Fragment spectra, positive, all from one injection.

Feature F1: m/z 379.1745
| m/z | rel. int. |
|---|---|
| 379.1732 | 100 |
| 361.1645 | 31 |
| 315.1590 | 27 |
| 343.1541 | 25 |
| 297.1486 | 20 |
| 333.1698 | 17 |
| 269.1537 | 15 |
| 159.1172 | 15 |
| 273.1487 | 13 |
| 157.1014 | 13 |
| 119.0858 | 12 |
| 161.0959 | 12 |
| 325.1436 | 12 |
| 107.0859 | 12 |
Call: Ion formula C20H27O7+; adduct and structure open. Observed at 6.1 min.
Peaks: m/z 379.1732 C20H27O7+ (precursor); m/z 361.1645 C20H25O6+; m/z 343.1541 C20H23O5+; m/z 333.1698 C19H25O5+; m/z 325.1436 C20H21O4+; m/z 315.1590 C19H23O4+; m/z 297.1486 C19H21O3+; m/z 273.1487 C17H21O3+; m/z 269.1537 C18H21O2+; m/z 161.0959 C11H13O+; m/z 159.1172 C12H15+; m/z 157.1014 C12H13+; m/z 119.0858 C9H11+; m/z 107.0859 C8H11+

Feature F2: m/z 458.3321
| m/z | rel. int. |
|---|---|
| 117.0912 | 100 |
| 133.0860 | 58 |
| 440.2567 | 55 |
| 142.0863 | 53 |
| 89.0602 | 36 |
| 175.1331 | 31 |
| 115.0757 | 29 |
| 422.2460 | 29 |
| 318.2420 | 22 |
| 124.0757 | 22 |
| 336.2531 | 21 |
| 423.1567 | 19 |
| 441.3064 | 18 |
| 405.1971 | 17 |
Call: Ion formula C21H48NO9+; adduct and structure open. Observed at 6.0 min.
Peaks: m/z 441.3064 C21H45O9+; m/z 175.1331 C9H19O3+; m/z 133.0860 C6H13O3+; m/z 117.0912 C6H13O2+; m/z 115.0757 C6H11O2+; m/z 89.0602 C4H9O2+

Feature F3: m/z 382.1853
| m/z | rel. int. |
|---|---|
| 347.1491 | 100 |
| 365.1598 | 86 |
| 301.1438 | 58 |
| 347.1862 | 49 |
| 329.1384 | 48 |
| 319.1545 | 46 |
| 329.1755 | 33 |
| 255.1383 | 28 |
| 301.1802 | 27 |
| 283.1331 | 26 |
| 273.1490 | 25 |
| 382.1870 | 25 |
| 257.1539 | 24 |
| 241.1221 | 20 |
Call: C19H28NO7+; most likely C19H24O7 as [M+NH4]+. No structure assigned. Observed at 6.0 min.
Peaks: m/z 382.1870 C19H28NO7+ (precursor); m/z 365.1598 C19H25O7+; m/z 347.1491 C19H23O6+; m/z 329.1384 C19H21O5+; m/z 319.1545 C18H23O5+; m/z 301.1438 C18H21O4+; m/z 283.1331 C18H19O3+; m/z 273.1490 C17H21O3+; m/z 257.1539 C17H21O2+; m/z 255.1383 C17H19O2+; m/z 241.1221 C16H17O2+

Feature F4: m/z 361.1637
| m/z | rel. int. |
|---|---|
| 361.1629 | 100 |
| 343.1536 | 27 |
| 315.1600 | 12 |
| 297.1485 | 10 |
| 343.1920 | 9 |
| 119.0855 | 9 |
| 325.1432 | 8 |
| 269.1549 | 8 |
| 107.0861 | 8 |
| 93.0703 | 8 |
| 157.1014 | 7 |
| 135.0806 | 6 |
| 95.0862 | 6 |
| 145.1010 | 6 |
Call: Ion formula C20H25O6+; adduct and structure open. Observed at 6.1 min.
Peaks: m/z 361.1629 C20H25O6+ (precursor); m/z 343.1536 C20H23O5+; m/z 325.1432 C20H21O4+; m/z 315.1600 C19H23O4+; m/z 297.1485 C19H21O3+; m/z 157.1014 C12H13+; m/z 145.1010 C11H13+; m/z 135.0806 C9H11O+; m/z 119.0855 C9H11+; m/z 107.0861 C8H11+; m/z 95.0862 C7H11+; m/z 93.0703 C7H9+

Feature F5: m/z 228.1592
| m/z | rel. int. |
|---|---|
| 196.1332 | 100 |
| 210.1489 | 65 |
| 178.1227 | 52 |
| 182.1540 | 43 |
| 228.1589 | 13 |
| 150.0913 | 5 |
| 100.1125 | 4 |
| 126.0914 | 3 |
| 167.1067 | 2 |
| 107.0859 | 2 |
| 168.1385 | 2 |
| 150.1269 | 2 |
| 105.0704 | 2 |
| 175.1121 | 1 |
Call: Ion formula C12H22NO3+; adduct and structure open. Observed at 6.0 min.
Peaks: m/z 228.1589 C12H22NO3+ (precursor); m/z 210.1489 C12H20NO2+; m/z 196.1332 C11H18NO2+; m/z 182.1540 C11H20NO+; m/z 178.1227 C11H16NO+; m/z 150.0913 C9H12NO+

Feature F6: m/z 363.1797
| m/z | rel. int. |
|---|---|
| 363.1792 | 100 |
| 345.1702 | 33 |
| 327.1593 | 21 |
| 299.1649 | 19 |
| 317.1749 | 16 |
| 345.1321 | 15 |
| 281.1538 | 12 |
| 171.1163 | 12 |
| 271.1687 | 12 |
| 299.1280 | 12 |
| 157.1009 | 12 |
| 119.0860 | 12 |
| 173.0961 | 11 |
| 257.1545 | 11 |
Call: Ion formula C20H27O6+; adduct and structure open. Observed at 6.1 min.
Peaks: m/z 363.1792 C20H27O6+ (precursor); m/z 345.1702 C20H25O5+; m/z 327.1593 C20H23O4+; m/z 317.1749 C19H25O4+; m/z 299.1649 C19H23O3+; m/z 299.1280 C18H19O4+; m/z 281.1538 C19H21O2+; m/z 271.1687 C18H23O2+; m/z 257.1545 C17H21O2+; m/z 173.0961 C12H13O+; m/z 171.1163 C13H15+; m/z 157.1009 C12H13+; m/z 119.0860 C9H11+

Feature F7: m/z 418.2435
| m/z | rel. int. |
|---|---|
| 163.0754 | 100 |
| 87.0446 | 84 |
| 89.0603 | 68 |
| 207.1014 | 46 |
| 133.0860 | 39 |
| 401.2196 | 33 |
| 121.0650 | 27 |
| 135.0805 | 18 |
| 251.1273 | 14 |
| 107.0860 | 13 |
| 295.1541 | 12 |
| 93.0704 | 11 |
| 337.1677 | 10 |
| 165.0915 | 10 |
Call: C20H36NO8+; most likely C20H32O8 as [M+NH4]+. No structure assigned. Observed at 6.0 min.
Peaks: m/z 207.1014 C12H15O3+; m/z 165.0915 C10H13O2+; m/z 163.0754 C10H11O2+; m/z 135.0805 C9H11O+; m/z 133.0860 C6H13O3+; m/z 121.0650 C8H9O+; m/z 107.0860 C8H11+; m/z 93.0704 C7H9+; m/z 89.0603 C4H9O2+; m/z 87.0446 C4H7O2+

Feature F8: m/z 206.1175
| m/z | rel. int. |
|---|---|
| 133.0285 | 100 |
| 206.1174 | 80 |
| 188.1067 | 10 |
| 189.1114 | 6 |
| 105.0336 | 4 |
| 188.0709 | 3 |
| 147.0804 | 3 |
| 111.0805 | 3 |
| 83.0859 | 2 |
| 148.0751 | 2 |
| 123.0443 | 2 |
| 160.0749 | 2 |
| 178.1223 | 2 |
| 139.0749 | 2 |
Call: Ion formula C12H16NO2+; adduct and structure open. Class: Benzene and substituted derivatives. Observed at 6.0 min.
Peaks: m/z 206.1174 C12H16NO2+ (precursor); m/z 188.1067 C12H14NO+; m/z 133.0285 C8H5O2+
Chance of each structure for C12H15NO2 [M+H]+: N,N-diethyl-4-formylbenzamide, CCN(CC)C(=O)c1ccc(C=O)cc1, p=0.12; other, p=0.88

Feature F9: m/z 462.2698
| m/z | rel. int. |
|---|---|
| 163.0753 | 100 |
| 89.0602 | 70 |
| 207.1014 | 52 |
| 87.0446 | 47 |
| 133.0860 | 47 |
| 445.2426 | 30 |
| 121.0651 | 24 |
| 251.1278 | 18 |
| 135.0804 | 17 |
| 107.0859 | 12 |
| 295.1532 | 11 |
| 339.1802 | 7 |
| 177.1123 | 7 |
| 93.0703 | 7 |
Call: C22H40NO9+; most likely C22H36O9 as [M+NH4]+. No structure assigned. Observed at 6.1 min.
Peaks: m/z 445.2426 C22H37O9+; m/z 251.1278 C14H19O4+; m/z 207.1014 C12H15O3+; m/z 177.1123 C8H17O4+; m/z 163.0753 C10H11O2+; m/z 135.0804 C9H11O+; m/z 133.0860 C6H13O3+; m/z 121.0651 C8H9O+; m/z 107.0859 C8H11+; m/z 93.0703 C7H9+; m/z 89.0602 C4H9O2+; m/z 87.0446 C4H7O2+

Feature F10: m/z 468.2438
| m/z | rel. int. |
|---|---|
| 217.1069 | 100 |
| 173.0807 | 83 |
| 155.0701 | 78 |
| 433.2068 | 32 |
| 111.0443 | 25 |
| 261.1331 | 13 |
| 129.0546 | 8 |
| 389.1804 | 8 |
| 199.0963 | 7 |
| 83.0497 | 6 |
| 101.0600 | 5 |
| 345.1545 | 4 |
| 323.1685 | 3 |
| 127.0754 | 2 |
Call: C20H38NO11+; most likely C20H34O11 as [M+NH4]+. No structure assigned. Observed at 5.9 min.
Peaks: m/z 433.2068 C20H33O10+; m/z 389.1804 C18H29O9+; m/z 261.1331 C12H21O6+; m/z 217.1069 C10H17O5+; m/z 199.0963 C10H15O4+; m/z 173.0807 C8H13O4+; m/z 155.0701 C8H11O3+; m/z 129.0546 C6H9O3+; m/z 111.0443 C6H7O2+; m/z 101.0600 C5H9O2+; m/z 83.0497 C5H7O+
Chance of each structure for C20H34O11 [M+NH4]+: O=C(O)CCCCC(=O)OCCOCCOCCOCCOC(=O)CCCCC(=O)O, p=0.07; O=C(CCCCC(=O)OCCOCCOC(=O)CCCCC(=O)OCCO)OCCO (in silico), p=0.05; other, p=0.88

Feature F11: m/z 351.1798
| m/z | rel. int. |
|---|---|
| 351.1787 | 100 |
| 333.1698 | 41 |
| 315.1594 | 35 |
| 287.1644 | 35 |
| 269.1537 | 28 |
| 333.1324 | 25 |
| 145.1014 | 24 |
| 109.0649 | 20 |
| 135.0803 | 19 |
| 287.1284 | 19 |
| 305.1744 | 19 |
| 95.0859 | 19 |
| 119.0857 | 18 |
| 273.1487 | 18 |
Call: Ion formula C19H27O6+; adduct and structure open. Observed at 6.2 min.
Peaks: m/z 351.1787 C19H27O6+ (precursor); m/z 333.1698 C19H25O5+; m/z 315.1594 C19H23O4+; m/z 305.1744 C18H25O4+; m/z 287.1644 C18H23O3+; m/z 287.1284 C17H19O4+; m/z 273.1487 C17H21O3+; m/z 269.1537 C18H21O2+; m/z 145.1014 C11H13+; m/z 135.0803 C9H11O+; m/z 119.0857 C9H11+; m/z 109.0649 C7H9O+; m/z 95.0859 C7H11+

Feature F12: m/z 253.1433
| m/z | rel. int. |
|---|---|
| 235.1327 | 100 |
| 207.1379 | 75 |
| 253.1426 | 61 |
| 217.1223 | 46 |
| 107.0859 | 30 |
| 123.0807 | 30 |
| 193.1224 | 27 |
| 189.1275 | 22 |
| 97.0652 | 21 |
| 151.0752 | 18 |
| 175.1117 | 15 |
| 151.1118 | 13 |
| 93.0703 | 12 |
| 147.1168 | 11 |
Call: C14H21O4+; most likely C14H20O4 as [M+H]+. No structure assigned. Observed at 6.0 min.
Peaks: m/z 253.1426 C14H21O4+ (precursor); m/z 235.1327 C14H19O3+; m/z 217.1223 C14H17O2+; m/z 207.1379 C13H19O2+; m/z 193.1224 C12H17O2+; m/z 189.1275 C13H17O+; m/z 175.1117 C12H15O+; m/z 151.1118 C10H15O+; m/z 151.0752 C9H11O2+; m/z 147.1168 C11H15+; m/z 123.0807 C8H11O+; m/z 107.0859 C8H11+; m/z 97.0652 C6H9O+; m/z 93.0703 C7H9+

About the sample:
Source given for the study: environmental samples
Mass spectrometer: Q Exactive
Sample metadata: material: seawater dissolved organic matter; method: C18 reverse phase, Q Exactive; setting: reef; extract: solid phase extraction (PPL), methanol elution; depth (m): 10
Dataset: DOM samples from Aruba 2019
Keywords: dissolved organic matter
